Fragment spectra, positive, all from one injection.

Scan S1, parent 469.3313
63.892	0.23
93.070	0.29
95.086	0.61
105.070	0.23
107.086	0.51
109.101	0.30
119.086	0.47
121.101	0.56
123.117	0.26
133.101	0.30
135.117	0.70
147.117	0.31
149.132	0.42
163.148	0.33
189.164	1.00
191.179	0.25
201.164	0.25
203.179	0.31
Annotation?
Level 3: C30H44O4 | [M+H]+ | CC1(C(=O)O)CCC2(C)CCC3(C)C(=C2C1)CC(=O)C1C2(C)CCC(=O)C(C)(C)C2CCC13C or isomer. RT 3.6 min.
Fragment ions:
- 189.164: C14H21+
- 163.148: C12H19+
- 149.132: C11H17+
- 123.117: C9H15+
- 119.086: C9H11+
- 109.101: C8H13+
- 107.086: C8H11+
- 105.070: C8H9+
- 95.086: C7H11+
- 93.070: C7H9+

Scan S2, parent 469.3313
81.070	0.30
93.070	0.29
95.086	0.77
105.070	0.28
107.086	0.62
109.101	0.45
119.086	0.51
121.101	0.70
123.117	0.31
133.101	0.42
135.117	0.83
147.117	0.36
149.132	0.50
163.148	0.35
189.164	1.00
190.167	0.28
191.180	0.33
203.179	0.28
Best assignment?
[M+H]+ of C30H44O4; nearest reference CC1(C(=O)O)CCC2(C)CCC3(C)C(=C2C1)CC(=O)C1C2(C)CCC(=O)C(C)(C)C2CCC13C, or a close isomer. RT 3.6 min.
Fragment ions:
- 189.164: C14H21+
- 163.148: C12H19+
- 149.132: C11H17+
- 123.117: C9H15+
- 119.086: C9H11+
- 109.101: C8H13+
- 107.086: C8H11+
- 105.070: C8H9+
- 95.086: C7H11+
- 93.070: C7H9+
- 81.070: C6H9+

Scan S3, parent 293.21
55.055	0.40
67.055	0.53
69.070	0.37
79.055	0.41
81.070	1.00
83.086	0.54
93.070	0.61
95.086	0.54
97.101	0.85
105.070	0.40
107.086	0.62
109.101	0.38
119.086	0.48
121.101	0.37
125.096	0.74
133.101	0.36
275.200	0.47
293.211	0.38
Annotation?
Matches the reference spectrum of FA 18:3;O2: C18H30O4, ion [M+H-H2O]+. Compound class: fatty acid. RT 3.6 min.
Fragment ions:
- 293.211: precursor
- 275.200: C18H27O2+ loss of H2O
- 125.096: C8H13O+
- 119.086: C9H11+
- 109.101: C8H13+
- 107.086: C8H11+
- 105.070: C8H9+
- 97.101: C7H13+
- 95.086: C7H11+
- 93.070: C7H9+
- 83.086: C6H11+
- 81.070: C6H9+
- 79.055: C6H7+
- 69.070: C5H9+
- 67.055: C5H7+
- 55.055: C4H7+

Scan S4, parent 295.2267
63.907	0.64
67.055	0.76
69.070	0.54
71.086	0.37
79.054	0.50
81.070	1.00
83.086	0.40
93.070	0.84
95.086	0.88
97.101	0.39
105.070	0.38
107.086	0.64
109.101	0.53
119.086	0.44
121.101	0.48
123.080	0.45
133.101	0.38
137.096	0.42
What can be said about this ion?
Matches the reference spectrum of FA 18:3;O: C18H30O3, ion [M+H]+. Compound class: fatty acid. RT 3.7 min.
Fragment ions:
- 137.096: C9H13O+
- 123.080: C8H11O+
- 119.086: C9H11+
- 109.101: C8H13+
- 107.086: C8H11+
- 105.070: C8H9+
- 97.101: C7H13+
- 95.086: C7H11+
- 93.070: C7H9+
- 83.086: C6H11+
- 81.070: C6H9+
- 79.054: C6H7+
- 71.086: C5H11+
- 69.070: C5H9+
- 67.055: C5H7+

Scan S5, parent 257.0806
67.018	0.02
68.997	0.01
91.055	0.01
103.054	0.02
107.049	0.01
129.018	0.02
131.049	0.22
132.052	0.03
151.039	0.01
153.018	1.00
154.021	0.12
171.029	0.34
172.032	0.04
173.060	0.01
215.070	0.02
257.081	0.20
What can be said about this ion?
Level 2: Pinocembrin | C15H12O4 | [M+H]+ | O=C1CC(c2ccccc2)Oc2cc(O)cc(O)c21. Belongs to Flavonoids. RT 3.7 min.
Fragment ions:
- 257.081: precursor
- 215.070: C13H11O3+ loss of C2H2O
- 173.060: C11H9O2+ loss of C4H4O2
- 153.018: C7H5O4+
- 151.039: C8H7O3+
- 131.049: C9H7O+
- 107.049: C7H7O+
- 103.054: C8H7+

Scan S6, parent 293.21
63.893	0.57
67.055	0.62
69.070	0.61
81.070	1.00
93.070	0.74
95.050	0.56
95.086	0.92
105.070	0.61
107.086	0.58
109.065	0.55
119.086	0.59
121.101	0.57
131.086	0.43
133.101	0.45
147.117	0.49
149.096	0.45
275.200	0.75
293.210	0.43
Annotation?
FA 18:3;O2, C18H30O4, [M+H-H2O]+ (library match). (fatty acid). RT 3.7 min.
Fragment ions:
- 293.210: precursor
- 275.200: C18H27O2+ loss of H2O
- 149.096: C10H13O+
- 131.086: C10H11+
- 119.086: C9H11+
- 109.065: C7H9O+
- 107.086: C8H11+
- 105.070: C8H9+
- 95.086: C7H11+
- 95.050: C6H7O+
- 93.070: C7H9+
- 81.070: C6H9+
- 69.070: C5H9+
- 67.055: C5H7+

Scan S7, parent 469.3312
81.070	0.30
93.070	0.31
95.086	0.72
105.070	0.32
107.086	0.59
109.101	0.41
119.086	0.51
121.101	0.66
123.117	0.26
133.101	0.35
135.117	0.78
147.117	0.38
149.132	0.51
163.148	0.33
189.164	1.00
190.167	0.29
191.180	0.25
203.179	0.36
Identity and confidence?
C30H44O4, [M+H]+: C1(C)(C)C(=O)CCC2(C)C1CCC1(C)C2C(=O)CC2=C3CC(C)(C(=O)O)CCC3(C)CCC21C or an isomer (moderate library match). RT 3.7 min.
Fragment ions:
- 189.164: C14H21+
- 163.148: C12H19+
- 149.132: C11H17+
- 123.117: C9H15+
- 119.086: C9H11+
- 109.101: C8H13+
- 107.086: C8H11+
- 105.070: C8H9+
- 95.086: C7H11+
- 93.070: C7H9+
- 81.070: C6H9+

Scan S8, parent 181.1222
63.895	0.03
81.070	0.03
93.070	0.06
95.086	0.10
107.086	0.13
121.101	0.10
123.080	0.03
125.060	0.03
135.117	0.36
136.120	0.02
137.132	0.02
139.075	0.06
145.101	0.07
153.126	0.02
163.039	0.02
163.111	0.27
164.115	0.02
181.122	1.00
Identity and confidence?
[M+H]+ of Dihydroactinidiolide (C11H16O2); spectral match. CC1(C)CCCC2(C)OC(=O)C=C12. (Organoheterocyclic compounds > Benzofurans). RT 3.7 min.
Fragment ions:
- 181.122: precursor
- 163.111: C11H15O+ loss of H2O
- 145.101: C11H13+ loss of 2 H2O
- 139.075: C8H11O2+ loss of C3H6
- 137.132: C10H17+ loss of CO2
- 125.060: C7H9O2+ loss of C4H8
- 123.080: C8H11O+ loss of C3H6O
- 107.086: C8H11+ loss of C3H6O2
- 95.086: C7H11+ loss of C4H6O2
- 93.070: C7H9+ loss of C4H8O2
- 81.070: C6H9+

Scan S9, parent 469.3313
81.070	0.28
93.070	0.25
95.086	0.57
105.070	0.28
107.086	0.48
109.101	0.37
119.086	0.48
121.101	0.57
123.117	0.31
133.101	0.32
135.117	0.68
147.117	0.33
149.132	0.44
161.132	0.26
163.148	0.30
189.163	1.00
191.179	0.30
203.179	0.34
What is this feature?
[M+H]+ of C30H44O4; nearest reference CC1(C(=O)O)CCC2(C)CCC3(C)C(=C2C1)CC(=O)C1C2(C)CCC(=O)C(C)(C)C2CCC13C, or a close isomer. RT 3.7 min.
Fragment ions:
- 189.163: C14H21+
- 163.148: C12H19+
- 161.132: C12H17+
- 149.132: C11H17+
- 123.117: C9H15+
- 119.086: C9H11+
- 109.101: C8H13+
- 107.086: C8H11+
- 105.070: C8H9+
- 95.086: C7H11+
- 93.070: C7H9+
- 81.070: C6H9+

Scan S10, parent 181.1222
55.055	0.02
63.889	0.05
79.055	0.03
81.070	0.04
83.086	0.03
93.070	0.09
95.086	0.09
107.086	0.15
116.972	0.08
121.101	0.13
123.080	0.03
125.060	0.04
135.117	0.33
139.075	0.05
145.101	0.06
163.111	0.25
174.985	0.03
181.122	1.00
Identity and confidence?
C11H16O2, seen as [M+H]+. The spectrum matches Dihydroactinidiolide, C1CCC2(C)OC(=O)C=C2C1(C)C (MSI level 2). Compound class: Organoheterocyclic compounds > Benzofurans. RT 3.8 min.
Fragment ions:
- 181.122: precursor
- 163.111: C11H15O+ loss of H2O
- 145.101: C11H13+ loss of 2 H2O
- 139.075: C8H11O2+ loss of C3H6
- 125.060: C7H9O2+ loss of C4H8
- 123.080: C8H11O+ loss of C3H6O
- 107.086: C8H11+ loss of C3H6O2
- 95.086: C7H11+ loss of C4H6O2
- 93.070: C7H9+ loss of C4H8O2
- 83.086: C6H11+ loss of C5H6O2
- 81.070: C6H9+
- 79.055: C6H7+
- 55.055: C4H7+

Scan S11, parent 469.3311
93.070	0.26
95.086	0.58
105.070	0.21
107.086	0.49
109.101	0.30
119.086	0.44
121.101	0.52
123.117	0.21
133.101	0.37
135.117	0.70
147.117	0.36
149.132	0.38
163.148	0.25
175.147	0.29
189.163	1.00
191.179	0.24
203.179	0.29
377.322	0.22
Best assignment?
[M+H]+ of C30H44O4; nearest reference CC1(C(=O)O)CCC2(C)CCC3(C)C(=C2C1)CC(=O)C1C2(C)CCC(=O)C(C)(C)C2CCC13C, or a close isomer. RT 3.8 min.
Fragment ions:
- 189.163: C14H21+
- 163.148: C12H19+
- 149.132: C11H17+
- 123.117: C9H15+
- 119.086: C9H11+
- 109.101: C8H13+
- 107.086: C8H11+
- 105.070: C8H9+
- 95.086: C7H11+
- 93.070: C7H9+

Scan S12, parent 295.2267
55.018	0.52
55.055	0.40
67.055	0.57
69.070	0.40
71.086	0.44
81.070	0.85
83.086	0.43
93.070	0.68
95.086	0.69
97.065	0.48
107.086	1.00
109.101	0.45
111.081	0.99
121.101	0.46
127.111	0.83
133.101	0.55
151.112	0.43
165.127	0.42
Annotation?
C18H30O3, [M+H]+: FA 18:3;O or an isomer (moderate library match). Belongs to fatty acid. RT 3.8 min.
Fragment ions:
- 165.127: C11H17O+
- 151.112: C10H15O+
- 109.101: C8H13+
- 107.086: C8H11+
- 97.065: C6H9O+
- 95.086: C7H11+
- 93.070: C7H9+
- 83.086: C6H11+
- 81.070: C6H9+
- 71.086: C5H11+
- 69.070: C5H9+
- 67.055: C5H7+
- 55.055: C4H7+

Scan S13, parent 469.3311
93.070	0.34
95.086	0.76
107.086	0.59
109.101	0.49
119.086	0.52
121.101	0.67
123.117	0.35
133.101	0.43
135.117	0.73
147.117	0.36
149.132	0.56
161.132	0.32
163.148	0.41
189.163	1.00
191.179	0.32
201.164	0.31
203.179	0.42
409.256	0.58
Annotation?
[M+H]+ of C30H44O4; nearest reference CC1(C(=O)O)CCC2(C)CCC3(C)C(=C2C1)CC(=O)C1C2(C)CCC(=O)C(C)(C)C2CCC13C, or a close isomer. RT 3.9 min.
Fragment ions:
- 189.163: C14H21+
- 163.148: C12H19+
- 161.132: C12H17+
- 149.132: C11H17+
- 123.117: C9H15+
- 119.086: C9H11+
- 109.101: C8H13+
- 107.086: C8H11+
- 95.086: C7H11+
- 93.070: C7H9+

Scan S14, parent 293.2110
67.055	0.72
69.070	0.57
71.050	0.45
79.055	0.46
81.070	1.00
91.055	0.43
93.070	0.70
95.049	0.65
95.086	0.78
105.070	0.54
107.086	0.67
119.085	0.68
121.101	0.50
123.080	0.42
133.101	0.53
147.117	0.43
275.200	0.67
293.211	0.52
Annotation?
[M+H-2H2O]+ of FA 18:2;O3, C18H32O5; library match, given at the level the spectrum supports. The places of the oxygens and of any double bond are not determined. Belongs to fatty acid. RT 4.0 min.
Fragment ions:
- 293.211: precursor
- 275.200: C18H27O2+ loss of H2O
- 123.080: C8H11O+
- 119.085: C9H11+
- 107.086: C8H11+
- 105.070: C8H9+
- 95.086: C7H11+
- 95.049: C6H7O+
- 93.070: C7H9+
- 91.055: C7H7+
- 81.070: C6H9+
- 79.055: C6H7+
- 69.070: C5H9+
- 67.055: C5H7+

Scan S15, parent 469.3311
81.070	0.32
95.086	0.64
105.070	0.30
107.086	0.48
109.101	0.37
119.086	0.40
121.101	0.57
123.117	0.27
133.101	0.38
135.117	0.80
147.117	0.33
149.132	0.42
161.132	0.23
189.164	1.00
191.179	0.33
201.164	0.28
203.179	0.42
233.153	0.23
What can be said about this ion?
C30H44O4, [M+H]+: CC1(C)C(=O)CCC2(C)C1CCC1(C)C2C(=O)CC2=C3CC(C)(C(=O)O)CCC3(C)CCC21C or an isomer (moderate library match). RT 4.0 min.
Fragment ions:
- 189.164: C14H21+
- 161.132: C12H17+
- 149.132: C11H17+
- 123.117: C9H15+
- 119.086: C9H11+
- 109.101: C8H13+
- 107.086: C8H11+
- 105.070: C8H9+
- 95.086: C7H11+
- 81.070: C6H9+

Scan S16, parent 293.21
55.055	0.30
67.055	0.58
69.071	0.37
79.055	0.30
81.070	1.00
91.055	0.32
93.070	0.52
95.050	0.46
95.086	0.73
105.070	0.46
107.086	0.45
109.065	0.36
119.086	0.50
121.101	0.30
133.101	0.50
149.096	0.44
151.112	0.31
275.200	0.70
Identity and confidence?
Lipid FA 18:3;O2 (C18H30O4, [M+H-H2O]+), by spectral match. Belongs to fatty acid. RT 4.1 min.
Fragment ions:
- 275.200: C18H27O2+ loss of H2O
- 151.112: C10H15O+
- 149.096: C10H13O+
- 119.086: C9H11+
- 109.065: C7H9O+
- 107.086: C8H11+
- 105.070: C8H9+
- 95.086: C7H11+
- 95.050: C6H7O+
- 93.070: C7H9+
- 91.055: C7H7+
- 81.070: C6H9+
- 79.055: C6H7+
- 69.071: C5H9+
- 67.055: C5H7+
- 55.055: C4H7+

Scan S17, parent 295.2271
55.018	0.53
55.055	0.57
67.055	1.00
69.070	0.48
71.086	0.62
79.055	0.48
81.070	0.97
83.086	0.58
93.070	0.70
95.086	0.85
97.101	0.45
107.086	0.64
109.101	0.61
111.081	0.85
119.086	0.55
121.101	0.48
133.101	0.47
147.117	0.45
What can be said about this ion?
FA 18:3;O, C18H30O3, [M+H]+ (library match). (fatty acid). RT 4.1 min.
Fragment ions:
- 119.086: C9H11+
- 109.101: C8H13+
- 107.086: C8H11+
- 97.101: C7H13+
- 95.086: C7H11+
- 93.070: C7H9+
- 83.086: C6H11+
- 81.070: C6H9+
- 79.055: C6H7+
- 71.086: C5H11+
- 69.070: C5H9+
- 67.055: C5H7+
- 55.055: C4H7+

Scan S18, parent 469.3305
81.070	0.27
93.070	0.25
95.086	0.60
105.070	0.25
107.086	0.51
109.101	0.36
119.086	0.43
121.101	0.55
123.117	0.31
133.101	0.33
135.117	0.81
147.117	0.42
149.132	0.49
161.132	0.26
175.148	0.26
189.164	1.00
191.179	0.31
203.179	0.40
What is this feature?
Level 3: C30H44O4 | [M+H]+ | CC12CCC3(C)CCC(C)(C(=O)O)CC3=C1CC(=O)C1C3(C)CCC(=O)C(C)(C)C3CCC12C or isomer. RT 4.1 min.
Fragment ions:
- 189.164: C14H21+
- 175.148: C13H19+
- 161.132: C12H17+
- 149.132: C11H17+
- 123.117: C9H15+
- 119.086: C9H11+
- 109.101: C8H13+
- 107.086: C8H11+
- 105.070: C8H9+
- 95.086: C7H11+
- 93.070: C7H9+
- 81.070: C6H9+

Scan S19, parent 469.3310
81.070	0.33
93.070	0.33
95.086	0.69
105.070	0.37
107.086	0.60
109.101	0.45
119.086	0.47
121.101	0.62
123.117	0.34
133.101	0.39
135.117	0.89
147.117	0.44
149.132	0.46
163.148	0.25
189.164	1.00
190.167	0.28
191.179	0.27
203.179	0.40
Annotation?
C30H44O4, [M+H]+: CC12CCC3C(C)(C)C(=O)CCC3(C)C1C(=O)CC1=C3CC(C)(C(=O)O)CCC3(C)CCC12C or an isomer (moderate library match). RT 4.1 min.
Fragment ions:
- 189.164: C14H21+
- 163.148: C12H19+
- 149.132: C11H17+
- 123.117: C9H15+
- 119.086: C9H11+
- 109.101: C8H13+
- 107.086: C8H11+
- 105.070: C8H9+
- 95.086: C7H11+
- 93.070: C7H9+
- 81.070: C6H9+

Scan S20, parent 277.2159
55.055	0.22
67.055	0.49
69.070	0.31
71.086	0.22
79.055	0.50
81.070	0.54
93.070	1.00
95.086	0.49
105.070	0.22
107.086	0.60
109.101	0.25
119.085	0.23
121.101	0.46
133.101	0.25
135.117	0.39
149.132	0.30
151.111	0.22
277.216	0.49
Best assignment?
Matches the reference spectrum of FA 18:4: C18H28O2, ion [M+H]+. Belongs to fatty acid. RT 4.2 min.
Fragment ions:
- 277.216: precursor
- 151.111: C10H15O+
- 149.132: C11H17+
- 119.085: C9H11+
- 109.101: C8H13+
- 107.086: C8H11+
- 105.070: C8H9+
- 95.086: C7H11+
- 93.070: C7H9+
- 81.070: C6H9+
- 79.055: C6H7+
- 71.086: C5H11+
- 69.070: C5H9+
- 67.055: C5H7+
- 55.055: C4H7+

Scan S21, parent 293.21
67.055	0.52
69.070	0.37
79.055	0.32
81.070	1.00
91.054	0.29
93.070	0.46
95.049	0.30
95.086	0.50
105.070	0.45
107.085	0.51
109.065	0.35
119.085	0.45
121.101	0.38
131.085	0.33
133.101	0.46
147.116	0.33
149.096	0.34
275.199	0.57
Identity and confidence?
C18H30O4, seen as [M+H-H2O]+: FA 18:3;O2. The places of the oxygens and of any double bond are not determined. Compound class: fatty acid. RT 4.2 min.
Fragment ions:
- 275.199: C18H27O2+ loss of H2O
- 149.096: C10H13O+
- 131.085: C10H11+
- 119.085: C9H11+
- 109.065: C7H9O+
- 107.085: C8H11+
- 105.070: C8H9+
- 95.086: C7H11+
- 95.049: C6H7O+
- 93.070: C7H9+
- 91.054: C7H7+
- 81.070: C6H9+
- 79.055: C6H7+
- 69.070: C5H9+
- 67.055: C5H7+

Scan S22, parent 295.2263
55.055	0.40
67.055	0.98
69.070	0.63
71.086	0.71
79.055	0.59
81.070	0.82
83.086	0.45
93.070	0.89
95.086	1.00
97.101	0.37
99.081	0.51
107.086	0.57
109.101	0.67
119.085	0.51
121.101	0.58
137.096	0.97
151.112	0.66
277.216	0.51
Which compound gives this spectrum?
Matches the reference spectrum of FA 18:3;O: C18H30O3, ion [M+H]+. (fatty acid). RT 4.2 min.
Fragment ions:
- 277.216: C18H29O2+ loss of H2O
- 151.112: C10H15O+
- 137.096: C9H13O+
- 119.085: C9H11+
- 109.101: C8H13+
- 107.086: C8H11+
- 99.081: C6H11O+
- 97.101: C7H13+
- 95.086: C7H11+
- 93.070: C7H9+
- 83.086: C6H11+
- 81.070: C6H9+
- 79.055: C6H7+
- 71.086: C5H11+
- 69.070: C5H9+
- 67.055: C5H7+
- 55.055: C4H7+

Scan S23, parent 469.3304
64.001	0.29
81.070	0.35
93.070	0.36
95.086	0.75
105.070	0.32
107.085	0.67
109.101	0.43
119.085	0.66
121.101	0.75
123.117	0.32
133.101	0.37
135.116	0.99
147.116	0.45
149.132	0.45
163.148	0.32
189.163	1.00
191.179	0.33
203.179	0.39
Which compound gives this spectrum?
[M+H]+ of C30H44O4; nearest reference CC1(C(=O)O)CCC2(C)CCC3(C)C(=C2C1)CC(=O)C1C2(C)CCC(=O)C(C)(C)C2CCC13C, or a close isomer. RT 4.2 min.
Fragment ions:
- 189.163: C14H21+
- 163.148: C12H19+
- 149.132: C11H17+
- 123.117: C9H15+
- 119.085: C9H11+
- 109.101: C8H13+
- 107.085: C8H11+
- 105.070: C8H9+
- 95.086: C7H11+
- 93.070: C7H9+
- 81.070: C6H9+

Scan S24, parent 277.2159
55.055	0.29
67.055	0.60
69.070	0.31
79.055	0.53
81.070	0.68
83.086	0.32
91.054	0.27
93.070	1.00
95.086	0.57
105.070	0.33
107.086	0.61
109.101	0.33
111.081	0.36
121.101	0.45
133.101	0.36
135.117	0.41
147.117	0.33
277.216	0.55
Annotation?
C18H28O2, seen as [M+H]+: FA 18:4. Compound class: fatty acid. May be an in-source fragment of S22. RT 4.2 min.
Fragment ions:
- 277.216: precursor
- 111.081: C7H11O+
- 109.101: C8H13+
- 107.086: C8H11+
- 105.070: C8H9+
- 95.086: C7H11+
- 93.070: C7H9+
- 91.054: C7H7+
- 83.086: C6H11+
- 81.070: C6H9+
- 79.055: C6H7+
- 69.070: C5H9+
- 67.055: C5H7+
- 55.055: C4H7+

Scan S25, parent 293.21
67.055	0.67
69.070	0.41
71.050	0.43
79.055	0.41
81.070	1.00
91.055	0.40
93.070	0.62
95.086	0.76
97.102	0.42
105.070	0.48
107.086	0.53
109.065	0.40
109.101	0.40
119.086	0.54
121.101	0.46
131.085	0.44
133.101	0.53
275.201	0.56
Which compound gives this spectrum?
C18H30O4, seen as [M+H-H2O]+: FA 18:3;O2. Only the carbons, unsaturation and extra oxygens of the chain are known. Class: fatty acid. RT 4.2 min.
Fragment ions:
- 275.201: C18H27O2+ loss of H2O
- 131.085: C10H11+
- 119.086: C9H11+
- 109.101: C8H13+
- 109.065: C7H9O+
- 107.086: C8H11+
- 105.070: C8H9+
- 97.102: C7H13+
- 95.086: C7H11+
- 93.070: C7H9+
- 91.055: C7H7+
- 81.070: C6H9+
- 79.055: C6H7+
- 71.050: C4H7O+
- 69.070: C5H9+
- 67.055: C5H7+

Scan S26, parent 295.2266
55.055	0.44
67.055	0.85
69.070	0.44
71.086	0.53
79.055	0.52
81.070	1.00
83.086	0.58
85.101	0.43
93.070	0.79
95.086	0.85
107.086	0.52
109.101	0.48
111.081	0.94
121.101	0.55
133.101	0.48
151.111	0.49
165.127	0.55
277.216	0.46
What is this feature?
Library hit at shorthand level: FA 18:3;O | C18H30O3 | [M+H]+. Class: fatty acid. RT 4.2 min.
Fragment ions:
- 277.216: C18H29O2+ loss of H2O
- 165.127: C11H17O+
- 151.111: C10H15O+
- 109.101: C8H13+
- 107.086: C8H11+
- 95.086: C7H11+
- 93.070: C7H9+
- 85.101: C6H13+
- 83.086: C6H11+
- 81.070: C6H9+
- 79.055: C6H7+
- 71.086: C5H11+
- 69.070: C5H9+
- 67.055: C5H7+
- 55.055: C4H7+

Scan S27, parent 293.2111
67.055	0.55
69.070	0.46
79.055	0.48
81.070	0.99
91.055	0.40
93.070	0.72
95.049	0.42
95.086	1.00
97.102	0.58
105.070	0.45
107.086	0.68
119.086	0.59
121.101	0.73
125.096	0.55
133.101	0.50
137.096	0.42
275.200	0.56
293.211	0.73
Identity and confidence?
[M+H-H2O]+ of FA 18:3;O2, C18H30O4; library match, given at the level the spectrum supports. Class: fatty acid. RT 4.3 min.
Fragment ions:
- 293.211: precursor
- 275.200: C18H27O2+ loss of H2O
- 137.096: C9H13O+
- 125.096: C8H13O+
- 119.086: C9H11+
- 107.086: C8H11+
- 105.070: C8H9+
- 97.102: C7H13+
- 95.086: C7H11+
- 95.049: C6H7O+
- 93.070: C7H9+
- 91.055: C7H7+
- 81.070: C6H9+
- 79.055: C6H7+
- 69.070: C5H9+
- 67.055: C5H7+

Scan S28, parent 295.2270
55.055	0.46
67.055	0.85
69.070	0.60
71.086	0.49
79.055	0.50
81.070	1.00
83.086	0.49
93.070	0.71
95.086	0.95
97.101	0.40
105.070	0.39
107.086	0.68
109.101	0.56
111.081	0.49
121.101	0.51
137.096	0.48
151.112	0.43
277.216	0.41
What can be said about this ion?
C18H30O3, seen as [M+H]+: FA 18:3;O. (fatty acid). RT 4.3 min.
Fragment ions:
- 277.216: C18H29O2+ loss of H2O
- 151.112: C10H15O+
- 137.096: C9H13O+
- 109.101: C8H13+
- 107.086: C8H11+
- 105.070: C8H9+
- 97.101: C7H13+
- 95.086: C7H11+
- 93.070: C7H9+
- 83.086: C6H11+
- 81.070: C6H9+
- 79.055: C6H7+
- 71.086: C5H11+
- 69.070: C5H9+
- 67.055: C5H7+
- 55.055: C4H7+

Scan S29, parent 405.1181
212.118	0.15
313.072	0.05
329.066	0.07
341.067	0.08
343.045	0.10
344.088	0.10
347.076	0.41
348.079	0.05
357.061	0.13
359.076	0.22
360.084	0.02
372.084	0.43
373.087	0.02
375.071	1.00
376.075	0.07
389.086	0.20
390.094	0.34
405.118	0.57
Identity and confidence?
[M+H]+ of 5,7-dihydroxy-3,6-dimethoxy-2-(3,4,5-trimethoxyphenyl)-4H-chromen-4-one (C20H20O9); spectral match. COc1cc(-c2oc3cc(O)c(OC)c(O)c3c(=O)c2OC)cc(OC)c1OC. Compound class: Phenylpropanoids and polyketides > Flavonoids. RT 4.3 min.
Fragment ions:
- 405.118: precursor
- 390.094: C19H18O9+•
- 389.086: C19H17O9+ loss of CH4
- 375.071: C18H15O9+ loss of C2H6
- 372.084: C19H16O8+•
- 359.076: C18H15O8+ loss of C2H6O
- 357.061: C18H13O8+ loss of C2H8O
- 347.076: C17H15O8+ loss of C3H6O
- 343.045: C17H11O8+ loss of C3H10O
- 341.067: C18H13O7+ loss of C2H8O2
- 329.066: C17H13O7+ loss of C3H8O2
- 313.072: C17H13O6+ loss of C3H8O3

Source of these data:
Sample origin: Euphorbiaceae
Acquired on: Q-Exactive Plus
Preparation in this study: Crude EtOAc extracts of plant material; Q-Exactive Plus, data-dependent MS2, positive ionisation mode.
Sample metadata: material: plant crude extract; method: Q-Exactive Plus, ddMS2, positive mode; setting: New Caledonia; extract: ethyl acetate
Project: New Caledonian Euphorbiaceae part1
Accession: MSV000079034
